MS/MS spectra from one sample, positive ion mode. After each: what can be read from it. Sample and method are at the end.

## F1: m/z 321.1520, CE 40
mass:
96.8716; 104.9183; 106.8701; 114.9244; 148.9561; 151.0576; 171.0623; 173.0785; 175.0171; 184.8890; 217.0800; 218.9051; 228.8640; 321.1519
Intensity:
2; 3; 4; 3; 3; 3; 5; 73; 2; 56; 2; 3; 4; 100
Ion C12H26NaO8+, likely [M+Na]+ of C12H26O8; structure open. Likely class: Organooxygen compounds.
Peaks: 171.0623 C6H12NaO4+ | 173.0785 C6H14NaO4+ | 321.1519 precursor
Candidates for C12H26O8 [M+Na]+, with the chance of each: 8% OCCOCCOCCOCC(O)OCCOCCO | 7% OCCOCCOCCOC(CO)OCCOCCO (in silico) | 4% OCCOCCOCCOC(O)COCCOCCO (in silico) | 81% not listed

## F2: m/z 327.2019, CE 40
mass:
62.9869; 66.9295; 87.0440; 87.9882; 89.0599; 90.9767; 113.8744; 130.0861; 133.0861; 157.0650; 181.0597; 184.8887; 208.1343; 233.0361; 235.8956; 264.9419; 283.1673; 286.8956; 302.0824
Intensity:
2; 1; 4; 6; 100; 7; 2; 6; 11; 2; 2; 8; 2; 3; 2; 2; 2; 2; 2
Best structure, with high confidence: heptaethylene glycol, OCCOCCOCCOCCOCCOCCOCCO (C14H30O8, [M+H]+). Likely class: Organooxygen compounds.
Peaks: 87.0440 C4H7O2+ | 89.0599 C4H9O2+ | 133.0861 C6H13O3+
Candidates for C14H30O8 [M+H]+, with the chance of each: 94% heptaethylene glycol, OCCOCCOCCOCCOCCOCCOCCO | 6% not listed

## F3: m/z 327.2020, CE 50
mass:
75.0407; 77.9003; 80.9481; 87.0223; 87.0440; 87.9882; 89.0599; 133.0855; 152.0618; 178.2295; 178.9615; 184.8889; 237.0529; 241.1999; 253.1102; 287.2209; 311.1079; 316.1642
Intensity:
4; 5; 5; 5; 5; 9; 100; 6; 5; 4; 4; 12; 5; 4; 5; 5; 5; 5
Best structure, with high confidence: heptaethylene glycol, OCCOCCOCCOCCOCCOCCOCCO (C14H30O8, [M+H]+). Likely class: Organooxygen compounds.
Peaks: 87.0440 C4H7O2+ | 89.0599 C4H9O2+ | 133.0855 C6H13O3+
Candidates for C14H30O8 [M+H]+, with the chance of each: 100% heptaethylene glycol, OCCOCCOCCOCCOCCOCCOCCO | 0% not listed

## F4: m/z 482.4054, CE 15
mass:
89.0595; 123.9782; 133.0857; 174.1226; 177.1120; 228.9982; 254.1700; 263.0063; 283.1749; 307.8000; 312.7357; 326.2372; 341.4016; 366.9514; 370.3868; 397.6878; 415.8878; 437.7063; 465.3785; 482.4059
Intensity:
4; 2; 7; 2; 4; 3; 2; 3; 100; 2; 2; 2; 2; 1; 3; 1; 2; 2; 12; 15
Ion C25H56NO7+, likely [M+NH4]+ of C25H52O7; structure open.
Peaks: 283.1749 C12H27O7+ | 465.3785 C25H53O7+ (NH3 lost) | 482.4059 precursor
Candidates for C25H52O7 [M+NH4]+, with the chance of each: 22% CCCCCCCCCCCCCOCCOCCOCCOCCOCCOCCO | 10% CCCCCCCCCCCC(C)OCCOCCOCCOCCOCCOCCO (in silico) | 68% not listed

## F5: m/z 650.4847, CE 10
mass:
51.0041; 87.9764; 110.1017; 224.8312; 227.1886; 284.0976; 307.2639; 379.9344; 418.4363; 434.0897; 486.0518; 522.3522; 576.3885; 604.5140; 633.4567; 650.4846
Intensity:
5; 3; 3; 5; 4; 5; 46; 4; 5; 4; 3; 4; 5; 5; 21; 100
Composition C32H69NNaO10+; not identified further. Another ion of the same compound would help confirm this.
Peaks: 307.2639 C20H35O2+ | 633.4567 C32H66NaO10+ (NH3 lost) | 650.4846 precursor

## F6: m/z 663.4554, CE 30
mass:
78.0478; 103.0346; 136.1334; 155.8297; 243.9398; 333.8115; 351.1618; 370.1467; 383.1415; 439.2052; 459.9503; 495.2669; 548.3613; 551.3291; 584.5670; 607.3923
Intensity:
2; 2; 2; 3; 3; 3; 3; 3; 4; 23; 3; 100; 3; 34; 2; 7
Level 2: Tris(2,4-di-tert-butylphenyl)phosphate | C42H63O4P | [M+H]+ | CC(C)(C)c1ccc(OP(=O)(Oc2ccc(C(C)(C)C)cc2C(C)(C)C)Oc2ccc(C(C)(C)C)cc2C(C)(C)C)c(C(C)(C)C)c1. Compound class: Organic acids and derivatives / Organic phosphoric acids and derivatives. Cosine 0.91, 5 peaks.
Peaks: 383.1415 C22H24O4P+ | 439.2052 C26H32O4P+ | 495.2669 C30H40O4P+ | 551.3291 C34H48O4P+ | 607.3923 C38H56O4P+ (C4H8 lost)

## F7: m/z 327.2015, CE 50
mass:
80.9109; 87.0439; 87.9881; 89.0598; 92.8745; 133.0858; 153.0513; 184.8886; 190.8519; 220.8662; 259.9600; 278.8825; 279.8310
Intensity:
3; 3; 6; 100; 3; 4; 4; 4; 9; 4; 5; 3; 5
Best structure, with high confidence: heptaethylene glycol, OCCOCCOCCOCCOCCOCCOCCO (C14H30O8, [M+H]+).
Peaks: 89.0598 C4H9O2+ | 133.0858 C6H13O3+
Candidates for C14H30O8 [M+H]+, with the chance of each: 94% heptaethylene glycol, OCCOCCOCCOCCOCCOCCOCCO | 6% not listed

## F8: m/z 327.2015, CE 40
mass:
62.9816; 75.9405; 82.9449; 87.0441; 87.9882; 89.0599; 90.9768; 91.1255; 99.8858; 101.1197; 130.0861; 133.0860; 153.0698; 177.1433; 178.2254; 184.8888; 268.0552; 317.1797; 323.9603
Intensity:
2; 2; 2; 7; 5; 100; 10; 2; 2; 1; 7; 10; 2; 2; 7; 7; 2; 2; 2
Best structure, with high confidence: heptaethylene glycol, OCCOCCOCCOCCOCCOCCOCCO (C14H30O8, [M+H]+). Likely class: Organooxygen compounds.
Peaks: 87.0441 C4H7O2+ | 89.0599 C4H9O2+ | 133.0860 C6H13O3+
Candidates for C14H30O8 [M+H]+, with the chance of each: 93% heptaethylene glycol, OCCOCCOCCOCCOCCOCCOCCO | 7% not listed

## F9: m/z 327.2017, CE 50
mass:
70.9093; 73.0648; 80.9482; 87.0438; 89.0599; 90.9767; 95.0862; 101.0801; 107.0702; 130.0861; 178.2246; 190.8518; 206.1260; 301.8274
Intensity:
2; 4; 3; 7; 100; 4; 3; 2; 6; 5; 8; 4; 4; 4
Best structure, with high confidence: heptaethylene glycol, OCCOCCOCCOCCOCCOCCOCCO (C14H30O8, [M+H]+). Likely class: Organooxygen compounds.
Peaks: 87.0438 C4H7O2+ | 89.0599 C4H9O2+ | 107.0702 C4H11O3+
Candidates for C14H30O8 [M+H]+, with the chance of each: 92% heptaethylene glycol, OCCOCCOCCOCCOCCOCCOCCO | 8% not listed

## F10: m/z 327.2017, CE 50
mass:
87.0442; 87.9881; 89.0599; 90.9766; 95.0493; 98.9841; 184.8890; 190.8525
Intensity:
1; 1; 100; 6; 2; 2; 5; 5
Best structure, with high confidence: heptaethylene glycol, OCCOCCOCCOCCOCCOCCOCCO (C14H30O8, [M+H]+). Likely class: Organooxygen compounds.
Peaks: 89.0599 C4H9O2+
Candidates for C14H30O8 [M+H]+, with the chance of each: 96% heptaethylene glycol, OCCOCCOCCOCCOCCOCCOCCO | 4% not listed

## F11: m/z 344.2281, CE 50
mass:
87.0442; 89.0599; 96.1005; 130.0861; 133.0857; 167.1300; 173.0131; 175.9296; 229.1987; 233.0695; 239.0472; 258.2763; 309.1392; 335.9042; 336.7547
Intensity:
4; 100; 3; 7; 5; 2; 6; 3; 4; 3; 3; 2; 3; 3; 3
Best structure, with high confidence: heptaethylene glycol, OCCOCCOCCOCCOCCOCCOCCO (C14H30O8, [M+NH4]+). Likely class: Organooxygen compounds.
Peaks: 89.0599 C4H9O2+ | 133.0857 C6H13O3+
Candidates for C14H30O8 [M+NH4]+, with the chance of each: 97% heptaethylene glycol, OCCOCCOCCOCCOCCOCCOCCO | 3% not listed

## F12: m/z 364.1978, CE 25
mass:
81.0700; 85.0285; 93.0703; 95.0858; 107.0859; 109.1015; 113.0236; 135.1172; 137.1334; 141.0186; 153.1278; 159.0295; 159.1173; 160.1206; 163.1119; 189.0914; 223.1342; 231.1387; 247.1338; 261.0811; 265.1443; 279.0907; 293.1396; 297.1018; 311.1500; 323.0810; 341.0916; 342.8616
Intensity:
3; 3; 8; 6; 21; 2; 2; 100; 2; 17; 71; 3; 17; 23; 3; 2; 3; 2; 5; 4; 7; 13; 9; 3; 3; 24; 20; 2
Ion C16H30NO8+, likely [M+NH4]+ of C16H26O8; structure open. Likely class: Organooxygen compounds.
Peaks: 93.0703 C7H9+ | 95.0858 C7H11+ | 107.0859 C8H11+ | 135.1172 C10H15+ | 141.0186 C6H5O4+ | 153.1278 C10H17O+ | 159.1173 C12H15+ | 247.1338 C15H19O3+ | 265.1443 C15H21O4+ (CH9NO4 lost) | 293.1396 C16H21O5+ (H9NO3 lost)

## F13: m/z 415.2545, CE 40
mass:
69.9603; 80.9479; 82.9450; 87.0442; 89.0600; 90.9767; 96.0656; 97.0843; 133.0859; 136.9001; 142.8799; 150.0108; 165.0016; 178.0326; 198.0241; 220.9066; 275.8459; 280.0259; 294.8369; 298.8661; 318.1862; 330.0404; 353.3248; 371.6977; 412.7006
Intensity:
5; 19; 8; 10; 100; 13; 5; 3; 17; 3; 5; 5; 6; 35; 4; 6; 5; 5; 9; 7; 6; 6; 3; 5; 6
Composition C18H39O10+; not identified further. May be an in-source fragment.
Peaks: 87.0442 C4H7O2+ | 89.0600 C4H9O2+ | 133.0859 C6H13O3+

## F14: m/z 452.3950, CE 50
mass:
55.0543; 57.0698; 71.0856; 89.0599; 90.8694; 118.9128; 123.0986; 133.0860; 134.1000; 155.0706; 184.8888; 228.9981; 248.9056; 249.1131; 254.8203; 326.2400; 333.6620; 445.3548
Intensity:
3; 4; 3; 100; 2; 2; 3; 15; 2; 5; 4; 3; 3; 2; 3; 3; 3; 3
Ion C24H54NO6+, likely [M+NH4]+ of C24H50O6; structure open. Likely class: Organooxygen compounds.
Peaks: 155.0706 C8H11O3+
Candidates for C24H50O6 [M+NH4]+, with the chance of each: 46% CCCCCCCCCCCCCCOCCOCCOCCOCCOCCO | 54% not listed

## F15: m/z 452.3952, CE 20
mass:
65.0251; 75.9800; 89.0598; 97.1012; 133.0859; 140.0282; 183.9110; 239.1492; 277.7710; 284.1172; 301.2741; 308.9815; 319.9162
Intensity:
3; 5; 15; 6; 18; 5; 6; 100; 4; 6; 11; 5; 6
Ion C24H54NO6+, likely [M+NH4]+ of C24H50O6; structure open.
Peaks: 97.1012 C7H13+ | 239.1492 C10H23O6+
Candidates for C24H50O6 [M+NH4]+, with the chance of each: 45% CCCCCCCCCCCCCCOCCOCCOCCOCCOCCO | 5% CCCCCCCCCCCCC(C)OCCOCCOCCOCCOCCO (in silico) | 50% not listed

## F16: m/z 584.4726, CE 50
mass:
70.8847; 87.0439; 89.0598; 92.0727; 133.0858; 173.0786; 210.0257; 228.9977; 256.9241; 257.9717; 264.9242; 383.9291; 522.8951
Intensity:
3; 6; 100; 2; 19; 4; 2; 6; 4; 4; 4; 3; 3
Ion C30H66NO9+, likely [M+NH4]+ of C30H62O9; structure open. Likely class: Organooxygen compounds.
Peaks: 87.0439 C4H7O2+ | 89.0598 C4H9O2+ | 133.0858 C6H13O3+
Candidates for C30H62O9 [M+NH4]+, with the chance of each: 45% CCCCCCCCCCCCCCOCCOCCOCCOCCOCCOCCOCCOCCO | 55% not listed

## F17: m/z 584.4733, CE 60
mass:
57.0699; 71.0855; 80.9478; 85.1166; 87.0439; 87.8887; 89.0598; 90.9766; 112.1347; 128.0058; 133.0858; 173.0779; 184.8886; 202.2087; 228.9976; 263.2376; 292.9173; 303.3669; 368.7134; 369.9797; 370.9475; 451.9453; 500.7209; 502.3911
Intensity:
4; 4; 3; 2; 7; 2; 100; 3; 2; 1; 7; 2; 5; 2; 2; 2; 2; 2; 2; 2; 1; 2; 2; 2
Ion C30H66NO9+, likely [M+NH4]+ of C30H62O9; structure open.
Peaks: 57.0699 C4H9+ | 87.0439 C4H7O2+ | 89.0598 C4H9O2+ | 133.0858 C6H13O3+
Candidates for C30H62O9 [M+NH4]+, with the chance of each: 45% CCCCCCCCCCCCCCOCCOCCOCCOCCOCCOCCOCCOCCO | 55% not listed

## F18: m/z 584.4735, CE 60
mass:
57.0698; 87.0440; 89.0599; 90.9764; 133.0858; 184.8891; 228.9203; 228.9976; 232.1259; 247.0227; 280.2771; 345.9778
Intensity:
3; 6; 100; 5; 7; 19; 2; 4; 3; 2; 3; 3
Ion C30H66NO9+, likely [M+NH4]+ of C30H62O9; structure open. Likely class: Organooxygen compounds.
Peaks: 87.0440 C4H7O2+ | 89.0599 C4H9O2+ | 133.0858 C6H13O3+
Candidates for C30H62O9 [M+NH4]+, with the chance of each: 45% CCCCCCCCCCCCCCOCCOCCOCCOCCOCCOCCOCCOCCO | 55% not listed

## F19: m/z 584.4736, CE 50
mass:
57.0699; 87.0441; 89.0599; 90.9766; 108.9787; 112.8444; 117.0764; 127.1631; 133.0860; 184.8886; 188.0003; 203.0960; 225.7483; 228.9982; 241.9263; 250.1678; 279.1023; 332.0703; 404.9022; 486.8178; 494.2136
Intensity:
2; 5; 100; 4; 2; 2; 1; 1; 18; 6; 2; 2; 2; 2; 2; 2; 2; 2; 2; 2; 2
Ion C30H66NO9+, likely [M+NH4]+ of C30H62O9; structure open.
Peaks: 87.0441 C4H7O2+ | 89.0599 C4H9O2+ | 133.0860 C6H13O3+
Candidates for C30H62O9 [M+NH4]+, with the chance of each: 45% CCCCCCCCCCCCCCOCCOCCOCCOCCOCCOCCOCCOCCO | 55% not listed

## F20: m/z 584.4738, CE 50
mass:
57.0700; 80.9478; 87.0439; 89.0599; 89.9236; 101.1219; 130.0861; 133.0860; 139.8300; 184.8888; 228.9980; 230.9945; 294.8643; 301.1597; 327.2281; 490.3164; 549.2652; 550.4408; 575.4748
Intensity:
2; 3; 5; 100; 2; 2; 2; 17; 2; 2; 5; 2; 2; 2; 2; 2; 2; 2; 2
Ion C30H66NO9+, likely [M+NH4]+ of C30H62O9; structure open. Likely class: Organooxygen compounds.
Peaks: 87.0439 C4H7O2+ | 89.0599 C4H9O2+ | 133.0860 C6H13O3+
Candidates for C30H62O9 [M+NH4]+, with the chance of each: 45% CCCCCCCCCCCCCCOCCOCCOCCOCCOCCOCCOCCOCCO | 55% not listed

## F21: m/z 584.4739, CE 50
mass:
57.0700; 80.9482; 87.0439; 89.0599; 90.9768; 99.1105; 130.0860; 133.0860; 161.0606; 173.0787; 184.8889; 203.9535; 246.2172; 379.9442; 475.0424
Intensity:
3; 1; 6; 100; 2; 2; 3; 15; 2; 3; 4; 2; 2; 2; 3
Ion C30H66NO9+, likely [M+NH4]+ of C30H62O9; structure open. Likely class: Organooxygen compounds.
Peaks: 87.0439 C4H7O2+ | 89.0599 C4H9O2+ | 133.0860 C6H13O3+
Candidates for C30H62O9 [M+NH4]+, with the chance of each: 45% CCCCCCCCCCCCCCOCCOCCOCCOCCOCCOCCOCCOCCO | 55% not listed

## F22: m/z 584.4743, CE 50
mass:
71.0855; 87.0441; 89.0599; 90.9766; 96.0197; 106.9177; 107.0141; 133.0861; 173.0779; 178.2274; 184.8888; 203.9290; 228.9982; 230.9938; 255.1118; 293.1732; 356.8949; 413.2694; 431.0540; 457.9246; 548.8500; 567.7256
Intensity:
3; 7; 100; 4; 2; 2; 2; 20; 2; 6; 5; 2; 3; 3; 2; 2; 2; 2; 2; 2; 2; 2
Ion C30H66NO9+, likely [M+NH4]+ of C30H62O9; structure open. Likely class: Organooxygen compounds.
Peaks: 87.0441 C4H7O2+ | 89.0599 C4H9O2+ | 133.0861 C6H13O3+
Candidates for C30H62O9 [M+NH4]+, with the chance of each: 45% CCCCCCCCCCCCCCOCCOCCOCCOCCOCCOCCOCCOCCO | 55% not listed

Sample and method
Source given for the study: Homo sapiens
Title: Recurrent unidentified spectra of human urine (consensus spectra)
